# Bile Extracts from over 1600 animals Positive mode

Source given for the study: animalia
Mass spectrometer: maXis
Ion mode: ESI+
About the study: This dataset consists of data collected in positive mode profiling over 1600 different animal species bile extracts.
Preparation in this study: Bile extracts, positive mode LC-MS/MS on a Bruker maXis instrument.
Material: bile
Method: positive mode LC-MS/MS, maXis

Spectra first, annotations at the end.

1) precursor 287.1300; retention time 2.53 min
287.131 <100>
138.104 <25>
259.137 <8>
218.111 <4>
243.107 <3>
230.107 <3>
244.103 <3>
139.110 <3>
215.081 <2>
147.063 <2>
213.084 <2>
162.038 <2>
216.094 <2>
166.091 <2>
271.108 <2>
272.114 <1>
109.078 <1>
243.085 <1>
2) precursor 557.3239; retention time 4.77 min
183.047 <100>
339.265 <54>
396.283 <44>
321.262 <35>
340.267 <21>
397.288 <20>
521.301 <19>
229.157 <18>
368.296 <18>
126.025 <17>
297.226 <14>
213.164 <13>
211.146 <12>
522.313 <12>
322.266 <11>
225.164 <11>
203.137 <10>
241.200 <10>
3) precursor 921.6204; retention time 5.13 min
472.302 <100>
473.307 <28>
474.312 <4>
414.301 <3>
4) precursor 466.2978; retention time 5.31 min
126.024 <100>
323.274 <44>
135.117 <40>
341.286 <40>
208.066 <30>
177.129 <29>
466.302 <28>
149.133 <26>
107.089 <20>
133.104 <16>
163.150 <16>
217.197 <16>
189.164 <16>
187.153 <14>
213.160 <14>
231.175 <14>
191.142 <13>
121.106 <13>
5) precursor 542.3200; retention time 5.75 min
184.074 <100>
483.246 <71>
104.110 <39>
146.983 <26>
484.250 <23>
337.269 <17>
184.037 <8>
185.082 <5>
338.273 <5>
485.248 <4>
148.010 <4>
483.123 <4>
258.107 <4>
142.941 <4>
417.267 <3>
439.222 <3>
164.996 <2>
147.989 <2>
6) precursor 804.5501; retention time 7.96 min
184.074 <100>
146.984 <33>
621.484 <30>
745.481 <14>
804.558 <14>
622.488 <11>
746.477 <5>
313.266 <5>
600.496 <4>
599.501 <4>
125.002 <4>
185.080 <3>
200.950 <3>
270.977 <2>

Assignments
1 (287.1300): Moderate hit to Zolazepam, N1=C(c2ccccc2F)c2c(C)nn(C)c2N(C)C(=O)C1; C15H15FN4O as [M+H]+. The formula is firmer than the structure.
Peak assignments: 213.084 C13H10FN2+ (C2H6N2O lost) | 230.107 C13H13FN3+ (C2H3NO lost) | 259.137 C14H16FN4+ (CO lost) | 287.131 C15H16FN4O+ (precursor)
2 (557.3239): Level 3: C28H48N2O7S | [M+H]+ | CC(CCC(=O)NCC(=O)NCCS(=O)(=O)O)C1CCC2C3CCC4CC(O)CCC4(C)C3CC(O)C12C or isomer.
Peak assignments: 126.025 C5H6N2S+• | 183.047 C9H11O2S+ | 213.164 C16H21+ | 225.164 C17H21+ | 229.157 C11H21N2O3+ | 241.200 C15H29S+ | 297.226 C18H33OS+ | 339.265 C19H35N2O3+ | 368.296 C25H38NO+ (C3H11NO6S lost) | 521.301 C28H45N2O5S+ (2 H2O lost)
3 (921.6204): Composition C52H86N2NaO10+; not identified further. Class: Steroids and steroid derivatives.
4 (466.2978): [M+H-H2O]+ of Taurolithocholic acid (C26H45NO5S); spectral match. CC(CCC(=O)NCCS(=O)(=O)O)C1CCC2C3CCC4CC(O)CCC4(C)C3CCC12C. Class: Steroids and steroid derivatives.
Peak assignments: 133.104 C7H17S+ | 135.117 C10H15+ | 149.133 C11H17+ | 177.129 C12H17O+ | 189.164 C14H21+ | 191.142 C13H19O+ | 217.197 C16H25+ | 231.175 C16H23O+ | 323.274 C24H35+ (C2H9NO4S lost) | 466.302 C26H44NO4S+ (precursor)
5 (542.3200): Composition C26H50NNaO7P+; not identified further. Class: Glycerophospholipids.
Peak assignments: 146.983 C4H4O4P+ | 185.082 C9H13O4+ | 337.269 C19H38NaO3+ | 483.246 C23H41NaO7P+ (C3H9N lost)
6 (804.5501): Composition C44H80NNaO8P+; not identified further. Class: Glycerophospholipids.
Peak assignments: 146.984 C4H4O4P+ | 745.481 C41H71NaO8P+ (C3H9N lost) | 746.477 C40H70NNaO8P+ (C4H10 lost)
